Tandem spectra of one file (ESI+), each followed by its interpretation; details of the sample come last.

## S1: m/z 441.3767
mz 441.371 intens 100 C30H49O2+ (precursor) / mz 219.175 intens 39 C15H23O+ / mz 233.189 intens 19 C16H25O+ / mz 191.179 intens 9 C14H23+ / mz 423.358 intens 7 / mz 175.147 intens 5 / mz 439.361 intens 5 / mz 203.178 intens 5 / mz 220.178 intens 4 / mz 234.194 intens 4 / mz 123.118 intens 4 / mz 109.102 intens 4 C8H13+ / mz 149.131 intens 3 / mz 187.151 intens 3 / mz 217.195 intens 3 C16H25+ / mz 163.151 intens 3 / mz 205.158 intens 3 C14H21O+ / mz 189.162 intens 3
Annotation: C30H49O2+; most likely C30H48O2 as [M+H]+. No structure assigned. Observed at 602 s.

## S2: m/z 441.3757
mz 441.371 intens 100 C30H49O2+ (precursor) / mz 191.180 intens 17 C14H23+ / mz 423.358 intens 16 / mz 327.304 intens 11 C24H39+ / mz 201.163 intens 8 C15H21+ / mz 163.149 intens 8 / mz 145.102 intens 7 C11H13+ / mz 109.103 intens 7 / mz 135.117 intens 7 / mz 203.179 intens 6 / mz 95.086 intens 6 C7H11+ / mz 369.314 intens 6 C26H41O+ (loss of C4H8O) / mz 161.132 intens 6 C12H17+ / mz 207.174 intens 6 C14H23O+ / mz 137.132 intens 6 C10H17+ / mz 345.314 intens 6 C24H41O+ (loss of C6H8O) / mz 187.150 intens 6 / mz 217.194 intens 6 C16H25+
Annotation: Composition C30H49O2+; not identified further. Observed at 594 s.

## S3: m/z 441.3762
mz 441.373 intens 100 C30H49O2+ (precursor) / mz 423.362 intens 37 C30H47O+ (loss of H2O) / mz 409.347 intens 28 C29H45O+ (loss of CH4O) / mz 425.377 intens 25 / mz 147.080 intens 21 C10H11O+ / mz 191.180 intens 13 C14H23+ / mz 410.348 intens 11 / mz 119.086 intens 11 C9H11+ / mz 247.208 intens 11 / mz 259.205 intens 11 C18H27O+ / mz 217.195 intens 10 C16H25+ / mz 424.366 intens 10 / mz 123.120 intens 10 / mz 95.086 intens 9 C7H11+ / mz 161.134 intens 9 / mz 369.312 intens 9 / mz 181.086 intens 9 / mz 423.328 intens 9
Annotation: Composition C30H49O2+; not identified further. Observed at 578 s.

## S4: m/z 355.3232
mz 109.102 intens 100 C8H13+ / mz 83.086 intens 87 C6H11+ / mz 95.085 intens 78 C7H11+ / mz 123.117 intens 65 / mz 97.101 intens 55 C7H13+ / mz 111.116 intens 52 C8H15+ / mz 137.132 intens 49 C10H17+ / mz 125.134 intens 47 / mz 277.292 intens 42 / mz 81.073 intens 37 / mz 151.147 intens 27 / mz 355.318 intens 24 C22H43O3+ (precursor) / mz 295.300 intens 21 C20H39O+ (loss of C2H4O2) / mz 165.163 intens 21 / mz 124.121 intens 16 / mz 207.207 intens 13 / mz 112.120 intens 12 / mz 179.186 intens 12
Annotation: Composition C22H43O3+; not identified further. Another ion of the same compound would help confirm this. Observed at 634 s.

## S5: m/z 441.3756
mz 441.373 intens 100 C30H49O2+ (precursor) / mz 191.179 intens 16 C14H23+ / mz 423.361 intens 14 C30H47O+ (loss of H2O) / mz 327.305 intens 14 C24H39+ / mz 135.118 intens 9 / mz 145.101 intens 9 C11H13+ / mz 163.148 intens 8 / mz 137.132 intens 8 C10H17+ / mz 351.304 intens 7 C26H39+ (loss of C4H10O2) / mz 201.163 intens 7 C15H21+ / mz 109.101 intens 6 C8H13+ / mz 369.315 intens 6 C26H41O+ (loss of C4H8O) / mz 207.176 intens 6 / mz 175.146 intens 6 / mz 147.115 intens 6 / mz 161.132 intens 5 C12H17+ / mz 345.318 intens 5 / mz 219.175 intens 5 C15H23O+
Annotation: Composition C30H49O2+; not identified further. Observed at 596 s.

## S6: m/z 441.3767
mz 441.374 intens 100 C30H49O2+ (precursor) / mz 409.345 intens 34 C29H45O+ (loss of CH4O) / mz 423.363 intens 27 C30H47O+ (loss of H2O) / mz 191.177 intens 20 / mz 425.376 intens 20 / mz 410.353 intens 14 C29H46O+• / mz 439.356 intens 14 / mz 147.082 intens 13 / mz 351.303 intens 12 / mz 229.195 intens 12 C17H25+ / mz 181.087 intens 11 / mz 259.208 intens 11 / mz 109.102 intens 10 C8H13+ / mz 177.163 intens 10 C13H21+ / mz 369.316 intens 10 C26H41O+ (loss of C4H8O) / mz 247.206 intens 9 C17H27O+ / mz 145.102 intens 9 C11H13+ / mz 203.182 intens 9
Annotation: Composition C30H49O2+; not identified further. Observed at 578 s.

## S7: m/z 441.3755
mz 441.370 intens 100 C30H49O2+ (precursor) / mz 233.191 intens 24 C16H25O+ / mz 219.175 intens 14 C15H23O+ / mz 423.361 intens 8 C30H47O+ (loss of H2O) / mz 175.149 intens 6 C13H19+ / mz 121.102 intens 5 / mz 425.377 intens 5 / mz 439.354 intens 5 / mz 201.161 intens 4 / mz 191.184 intens 4 / mz 109.104 intens 3 / mz 163.148 intens 3 / mz 119.085 intens 3 C9H11+ / mz 137.132 intens 3 C10H17+ / mz 107.085 intens 3 C8H11+ / mz 234.194 intens 2 / mz 147.123 intens 2 / mz 207.174 intens 2 C14H23O+
Annotation: C30H49O2+; most likely C30H48O2 as [M+H]+. No structure assigned. Observed at 605 s.

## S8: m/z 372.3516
mz 97.101 intens 100 C7H13+ / mz 355.322 intens 97 C22H43O3+ (loss of NH3) / mz 95.086 intens 73 C7H11+ / mz 109.102 intens 68 / mz 111.116 intens 60 C8H15+ / mz 277.289 intens 54 C20H37+ (loss of C2H9NO3) / mz 123.117 intens 54 / mz 125.131 intens 37 / mz 137.132 intens 36 C10H17+ / mz 81.070 intens 35 C6H9+ / mz 83.086 intens 33 C6H11+ / mz 165.163 intens 25 C12H21+ / mz 151.148 intens 24 C11H19+ / mz 295.298 intens 23 C20H39O+ (loss of C2H7NO2) / mz 356.327 intens 18 / mz 139.152 intens 14 / mz 112.122 intens 13 / mz 207.209 intens 11
Annotation: C22H46NO3+; most likely C22H42O3 as [M+NH4]+. No structure assigned. Observed at 633 s.

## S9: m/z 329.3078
mz 97.102 intens 100 C7H13+ / mz 111.117 intens 81 C8H15+ / mz 83.087 intens 66 / mz 125.132 intens 29 C9H17+ / mz 85.102 intens 18 C6H13+ / mz 329.304 intens 14 C20H41O3+ (precursor) / mz 269.283 intens 11 C18H37O+ (loss of C2H4O2) / mz 98.104 intens 10 / mz 112.120 intens 9 / mz 99.117 intens 8 C7H15+ / mz 139.149 intens 8 / mz 71.085 intens 7 C5H11+ / mz 167.181 intens 5 / mz 95.086 intens 4 C7H11+ / mz 84.103 intens 4 / mz 127.037 intens 3 / mz 277.218 intens 3 / mz 86.115 intens 3
Annotation: C20H41O3+; most likely C20H40O3 as [M+H]+. No structure assigned. Class: Fatty Acyls. Observed at 599 s.

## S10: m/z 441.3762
mz 441.372 intens 100 C30H49O2+ (precursor) / mz 423.362 intens 27 C30H47O+ (loss of H2O) / mz 425.375 intens 21 / mz 191.181 intens 18 / mz 147.080 intens 16 C10H11O+ / mz 439.360 intens 15 / mz 229.196 intens 14 / mz 215.180 intens 13 C16H23+ / mz 109.101 intens 12 C8H13+ / mz 247.206 intens 12 C17H27O+ / mz 217.194 intens 12 C16H25+ / mz 423.328 intens 12 / mz 149.132 intens 10 / mz 351.302 intens 10 / mz 259.202 intens 9 / mz 189.164 intens 9 C14H21+ / mz 369.314 intens 9 C26H41O+ (loss of C4H8O) / mz 135.116 intens 9
Annotation: Composition C30H49O2+; not identified further. Class: Prenol lipids. Observed at 580 s.

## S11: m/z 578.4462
mz 381.351 intens 100 C28H45+ / mz 382.353 intens 30 / mz 297.257 intens 17 C22H33+ / mz 161.132 intens 9 C12H17+ / mz 147.117 intens 9 / mz 203.178 intens 8 / mz 159.116 intens 7 / mz 257.225 intens 6 / mz 135.115 intens 6 / mz 298.263 intens 6 / mz 163.151 intens 5 / mz 149.134 intens 5 / mz 193.195 intens 5 C14H25+ / mz 175.147 intens 5 C13H19+ / mz 109.101 intens 5 C8H13+ / mz 151.148 intens 4 C11H19+ / mz 283.240 intens 4 / mz 255.209 intens 4
Annotation: C34H60NO6+; most likely C34H56O6 as [M+NH4]+. No structure assigned. Class: Steroids and steroid derivatives. Observed at 588 s.

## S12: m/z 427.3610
mz 427.357 intens 100 C29H47O2+ (precursor) / mz 409.347 intens 38 C29H45O+ (loss of H2O) / mz 209.154 intens 38 C13H21O2+ / mz 219.211 intens 15 C16H27+ / mz 410.349 intens 14 / mz 177.164 intens 13 C13H21+ / mz 163.147 intens 10 / mz 215.180 intens 10 C16H23+ / mz 123.117 intens 10 / mz 149.132 intens 9 / mz 205.196 intens 8 C15H25+ / mz 147.117 intens 8 / mz 121.101 intens 8 / mz 109.101 intens 7 C8H13+ / mz 231.210 intens 7 C17H27+ / mz 223.170 intens 7 C14H23O2+ / mz 425.376 intens 6 / mz 191.179 intens 6 C14H23+
Annotation: Composition C29H47O2+; not identified further. Observed at 616 s.

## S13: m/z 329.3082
mz 97.101 intens 100 C7H13+ / mz 111.117 intens 81 C8H15+ / mz 83.086 intens 55 C6H11+ / mz 125.133 intens 28 C9H17+ / mz 85.101 intens 14 C6H13+ / mz 99.117 intens 9 C7H15+ / mz 269.282 intens 8 / mz 139.147 intens 7 / mz 112.122 intens 7 / mz 98.106 intens 6 / mz 167.188 intens 5 / mz 84.090 intens 5 / mz 71.088 intens 4 / mz 153.163 intens 4 C11H21+ / mz 95.088 intens 4 / mz 126.135 intens 4 / mz 113.131 intens 4 / mz 195.210 intens 4
Annotation: C20H41O3+; most likely C20H40O3 as [M+H]+. No structure assigned. Class: Fatty Acyls. Observed at 597 s.

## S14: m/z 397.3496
mz 397.346 intens 100 C28H45O+ (precursor) / mz 231.174 intens 70 C16H23O+ / mz 219.175 intens 32 C15H23O+ / mz 213.164 intens 22 C16H21+ / mz 379.335 intens 21 C28H43+ (loss of H2O) / mz 201.164 intens 16 C15H21+ / mz 313.251 intens 15 C22H33O+ (loss of C6H12) / mz 109.101 intens 14 C8H13+ / mz 395.329 intens 13 / mz 232.179 intens 13 / mz 187.147 intens 13 C14H19+ / mz 299.236 intens 12 C21H31O+ (loss of C7H14) / mz 159.117 intens 11 C12H15+ / mz 163.149 intens 9 / mz 245.190 intens 9 C17H25O+ / mz 271.206 intens 8 C19H27O+ / mz 205.159 intens 8 C14H21O+ / mz 191.179 intens 7 C14H23+
Annotation: Composition C28H45O+; not identified further. Class: Steroids and steroid derivatives. Observed at 590 s.
Structure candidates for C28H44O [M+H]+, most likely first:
C=C(CCC(C)C1CCC2C3=C(CCC21C)C1(C)CCC(O)CC1=CC3)C(C)C 0.12
not listed 0.88

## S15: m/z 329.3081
mz 97.102 intens 100 C7H13+ / mz 111.117 intens 61 C8H15+ / mz 83.087 intens 50 / mz 125.132 intens 25 C9H17+ / mz 85.101 intens 15 C6H13+ / mz 98.106 intens 9 / mz 329.306 intens 8 C20H41O3+ (precursor) / mz 139.151 intens 7 / mz 71.087 intens 7 / mz 269.280 intens 5 / mz 153.162 intens 5 / mz 167.178 intens 4 C12H23+ / mz 84.090 intens 4 / mz 113.133 intens 4 / mz 112.119 intens 4 / mz 287.294 intens 3 / mz 181.195 intens 3 / mz 99.117 intens 3
Annotation: C20H41O3+; most likely C20H40O3 as [M+H]+. No structure assigned. Class: Fatty Acyls. Observed at 596 s.

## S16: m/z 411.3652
mz 411.361 intens 100 C29H47O+ (precursor) / mz 245.190 intens 47 C17H25O+ / mz 395.330 intens 38 C28H43O+ (loss of CH4) / mz 409.347 intens 20 / mz 393.352 intens 20 C29H45+ (loss of H2O) / mz 219.175 intens 17 C15H23O+ / mz 227.182 intens 17 / mz 109.101 intens 16 C8H13+ / mz 201.165 intens 15 / mz 233.190 intens 15 C16H25O+ / mz 313.254 intens 14 / mz 215.181 intens 14 / mz 163.148 intens 12 / mz 123.117 intens 11 / mz 95.087 intens 11 / mz 231.174 intens 10 C16H23O+ / mz 396.335 intens 9 / mz 187.148 intens 9 C14H19+
Annotation: Composition C29H47O+; not identified further. Class: Steroids and steroid derivatives. Observed at 610 s.

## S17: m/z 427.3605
mz 427.356 intens 100 C29H47O2+ (precursor) / mz 409.347 intens 37 C29H45O+ (loss of H2O) / mz 209.154 intens 33 C13H21O2+ / mz 219.211 intens 14 C16H27+ / mz 410.348 intens 13 / mz 177.164 intens 11 C13H21+ / mz 163.148 intens 10 / mz 149.132 intens 9 / mz 123.117 intens 8 / mz 195.138 intens 8 C12H19O2+ / mz 147.117 intens 8 / mz 231.209 intens 7 / mz 215.180 intens 7 C16H23+ / mz 205.195 intens 7 C15H25+ / mz 121.101 intens 6 / mz 191.180 intens 6 C14H23+ / mz 135.117 intens 6 / mz 425.372 intens 6
Annotation: Composition C29H47O2+; not identified further. Observed at 612 s.

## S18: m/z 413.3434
mz 413.341 intens 100 C28H45O2+ (precursor) / mz 395.330 intens 42 C28H43O+ (loss of H2O) / mz 203.179 intens 33 / mz 109.101 intens 19 C8H13+ / mz 411.358 intens 17 / mz 377.322 intens 16 C28H41+ (loss of 2 H2O) / mz 396.331 intens 12 / mz 133.100 intens 11 C10H13+ / mz 147.117 intens 10 / mz 219.175 intens 10 C15H23O+ / mz 157.101 intens 10 C12H13+ / mz 149.131 intens 8 / mz 151.110 intens 8 / mz 161.134 intens 8 / mz 135.117 intens 7 / mz 121.100 intens 7 / mz 175.112 intens 7 C12H15O+ / mz 245.191 intens 7 C17H25O+
Annotation: Composition C28H45O2+; not identified further. Observed at 618 s.

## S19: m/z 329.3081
mz 97.101 intens 100 C7H13+ / mz 111.117 intens 65 C8H15+ / mz 83.086 intens 57 C6H11+ / mz 125.132 intens 17 C9H17+ / mz 85.102 intens 16 C6H13+ / mz 153.164 intens 9 C11H21+ / mz 71.086 intens 7 C5H11+ / mz 98.107 intens 6 / mz 95.086 intens 6 C7H11+ / mz 269.286 intens 6 / mz 139.148 intens 6 C10H19+ / mz 112.121 intens 6 / mz 99.116 intens 5 C7H15+ / mz 81.069 intens 4 / mz 167.181 intens 3 / mz 181.197 intens 3 / mz 127.040 intens 3 / mz 311.271 intens 2
Annotation: C20H41O3+; most likely C20H40O3 as [M+H]+. No structure assigned. Class: Fatty Acyls. Observed at 595 s.

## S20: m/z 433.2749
mz 433.272 intens 100 C27H38NaO3+ (precursor) / mz 231.100 intens 11 C12H16NaO3+ / mz 173.098 intens 10 / mz 119.084 intens 6 / mz 145.065 intens 4 C10H9O+ / mz 270.143 intens 3 / mz 135.080 intens 3 C9H11O+ / mz 415.210 intens 3 / mz 145.100 intens 2 C11H13+ / mz 135.041 intens 2 C6H8NaO2+ / mz 107.047 intens 2 C5H8NaO+ / mz 131.048 intens 2 C7H8NaO+ / mz 109.100 intens 1 C8H13+ / mz 269.141 intens 1 / mz 174.101 intens 1 / mz 79.054 intens 1 C6H7+ / mz 224.135 intens 1 / mz 146.067 intens 1
Annotation: Composition C27H38NaO3+; not identified further. Class: Prenol lipids. Another ion of the same compound would help confirm this. Observed at 629 s.

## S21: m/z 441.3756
mz 441.372 intens 100 C30H49O2+ (precursor) / mz 219.175 intens 26 C15H23O+ / mz 233.191 intens 18 C16H25O+ / mz 191.180 intens 6 / mz 423.359 intens 5 / mz 439.361 intens 4 / mz 203.180 intens 4 / mz 177.163 intens 3 C13H21+ / mz 175.147 intens 3 C13H19+ / mz 133.101 intens 3 C10H13+ / mz 201.162 intens 3 / mz 220.176 intens 3 / mz 135.116 intens 3 / mz 109.100 intens 3 C8H13+ / mz 149.131 intens 3 / mz 425.375 intens 3 / mz 95.084 intens 3 / mz 215.179 intens 2 C16H23+
Annotation: C30H49O2+; most likely C30H48O2 as [M+H]+. No structure assigned. Observed at 604 s.

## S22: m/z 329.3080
mz 97.102 intens 100 C7H13+ / mz 111.117 intens 70 C8H15+ / mz 83.087 intens 53 / mz 125.132 intens 24 C9H17+ / mz 85.101 intens 15 C6H13+ / mz 98.105 intens 13 / mz 84.090 intens 7 / mz 139.148 intens 7 C10H19+ / mz 99.116 intens 7 C7H15+ / mz 329.304 intens 6 C20H41O3+ (precursor) / mz 71.087 intens 6 / mz 112.120 intens 5 / mz 95.088 intens 5 / mz 127.038 intens 4 / mz 181.195 intens 3 / mz 269.282 intens 3 / mz 153.161 intens 2 / mz 81.070 intens 2
Annotation: C20H41O3+; most likely C20H40O3 as [M+H]+. No structure assigned. Class: Fatty Acyls. Observed at 594 s.

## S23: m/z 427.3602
mz 427.356 intens 100 C29H47O2+ (precursor) / mz 409.346 intens 44 C29H45O+ (loss of H2O) / mz 209.153 intens 42 C13H21O2+ / mz 219.211 intens 17 C16H27+ / mz 410.349 intens 14 / mz 177.163 intens 13 / mz 163.148 intens 12 / mz 149.132 intens 11 / mz 231.210 intens 11 C17H27+ / mz 215.180 intens 11 C16H23+ / mz 147.118 intens 11 / mz 123.117 intens 9 / mz 205.193 intens 9 / mz 191.179 intens 9 C14H23+ / mz 195.138 intens 9 C12H19O2+ / mz 109.101 intens 9 C8H13+ / mz 137.132 intens 7 C10H17+ / mz 135.116 intens 7
Annotation: Composition C29H47O2+; not identified further. Observed at 610 s.

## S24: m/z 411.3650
mz 411.361 intens 100 C29H47O+ (precursor) / mz 245.189 intens 54 C17H25O+ / mz 233.189 intens 25 C16H25O+ / mz 227.180 intens 23 C17H23+ / mz 409.345 intens 21 / mz 393.350 intens 19 C29H45+ (loss of H2O) / mz 395.330 intens 19 C28H43O+ (loss of CH4) / mz 201.163 intens 18 C15H21+ / mz 215.178 intens 16 C16H23+ / mz 109.101 intens 15 C8H13+ / mz 313.252 intens 13 C22H33O+ (loss of C7H14) / mz 231.174 intens 12 C16H23O+ / mz 219.173 intens 11 C15H23O+ / mz 123.116 intens 11 / mz 246.193 intens 10 / mz 327.269 intens 10 C23H35O+ (loss of C6H12) / mz 259.206 intens 10 C18H27O+ / mz 203.181 intens 9
Annotation: Composition C29H47O+; not identified further. Class: Steroids and steroid derivatives. Observed at 613 s.

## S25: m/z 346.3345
mz 329.305 intens 100 C20H41O3+ (loss of NH3) / mz 111.117 intens 81 C8H15+ / mz 97.101 intens 81 C7H13+ / mz 83.087 intens 45 / mz 125.133 intens 39 C9H17+ / mz 269.286 intens 20 / mz 330.313 intens 19 / mz 139.148 intens 16 C10H19+ / mz 85.102 intens 14 C6H13+ / mz 311.291 intens 14 / mz 71.087 intens 11 / mz 167.178 intens 11 / mz 112.119 intens 11 / mz 153.161 intens 10 / mz 181.193 intens 9 / mz 195.212 intens 8 / mz 251.271 intens 7 / mz 95.086 intens 7 C7H11+
Annotation: Composition C20H44NO3+; not identified further. Another ion of the same compound would help confirm this. Observed at 593 s.

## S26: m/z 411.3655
mz 411.360 intens 100 C29H47O+ (precursor) / mz 245.189 intens 45 C17H25O+ / mz 233.190 intens 27 C16H25O+ / mz 395.329 intens 23 C28H43O+ (loss of CH4) / mz 393.350 intens 22 C29H45+ (loss of H2O) / mz 227.180 intens 19 C17H23+ / mz 109.101 intens 16 C8H13+ / mz 231.175 intens 16 C16H23O+ / mz 409.345 intens 14 / mz 215.178 intens 14 C16H23+ / mz 313.251 intens 13 / mz 163.148 intens 12 / mz 327.267 intens 11 C23H35O+ (loss of C6H12) / mz 219.174 intens 11 C15H23O+ / mz 201.163 intens 10 / mz 394.354 intens 9 / mz 246.194 intens 9 / mz 203.179 intens 8
Annotation: Composition C29H47O+; not identified further. Class: Steroids and steroid derivatives. Observed at 613 s.

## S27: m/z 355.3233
mz 97.102 intens 100 C7H13+ / mz 95.086 intens 95 C7H11+ / mz 109.101 intens 79 C8H13+ / mz 123.117 intens 59 / mz 81.070 intens 51 C6H9+ / mz 83.085 intens 48 C6H11+ / mz 137.131 intens 44 / mz 111.117 intens 37 C8H15+ / mz 277.287 intens 34 / mz 125.132 intens 28 C9H17+ / mz 165.164 intens 16 C12H21+ / mz 151.148 intens 14 C11H19+ / mz 110.103 intens 14 / mz 295.300 intens 11 C20H39O+ (loss of C2H4O2) / mz 139.147 intens 8 C10H19+ / mz 207.209 intens 8 / mz 124.121 intens 7 / mz 70.075 intens 7
Annotation: C22H43O3+; most likely C22H42O3 as [M+H]+. No structure assigned. Observed at 635 s.

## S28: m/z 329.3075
mz 97.102 intens 100 C7H13+ / mz 111.117 intens 83 C8H15+ / mz 83.087 intens 43 / mz 125.133 intens 34 / mz 329.303 intens 23 C20H41O3+ (precursor) / mz 85.101 intens 16 C6H13+ / mz 98.105 intens 10 / mz 139.147 intens 8 C10H19+ / mz 269.285 intens 7 C18H37O+ (loss of C2H4O2) / mz 112.120 intens 7 / mz 167.180 intens 7 C12H23+ / mz 153.163 intens 6 C11H21+ / mz 195.208 intens 6 / mz 71.086 intens 4 C5H11+ / mz 181.196 intens 4 / mz 183.104 intens 4 / mz 99.117 intens 4 / mz 251.273 intens 3
Annotation: C20H41O3+; most likely C20H40O3 as [M+H]+. No structure assigned. Class: Fatty Acyls. Observed at 598 s.

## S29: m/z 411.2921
mz 203.180 intens 100 / mz 191.105 intens 32 / mz 395.330 intens 30 / mz 411.289 intens 28 C27H39O3+ (precursor) / mz 109.102 intens 26 C8H13+ / mz 147.116 intens 23 / mz 161.132 intens 22 C12H17+ / mz 107.085 intens 16 C8H11+ / mz 135.120 intens 15 / mz 409.380 intens 14 / mz 121.101 intens 12 / mz 97.066 intens 12 C6H9O+ / mz 95.086 intens 12 C7H11+ / mz 219.174 intens 12 C15H23O+ / mz 133.101 intens 12 C10H13+ / mz 119.086 intens 10 C9H11+ / mz 204.183 intens 10 / mz 163.149 intens 10
Annotation: Composition C27H39O3+; not identified further. Class: Prenol lipids. Observed at 626 s.

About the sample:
Source: Euphorbia hyssopifolia
Mass spectrometer: Maxis II q-TOF
Preparation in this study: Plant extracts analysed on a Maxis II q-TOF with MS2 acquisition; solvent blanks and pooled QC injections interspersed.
Material: stem
Data set: Various plant parts
Accession: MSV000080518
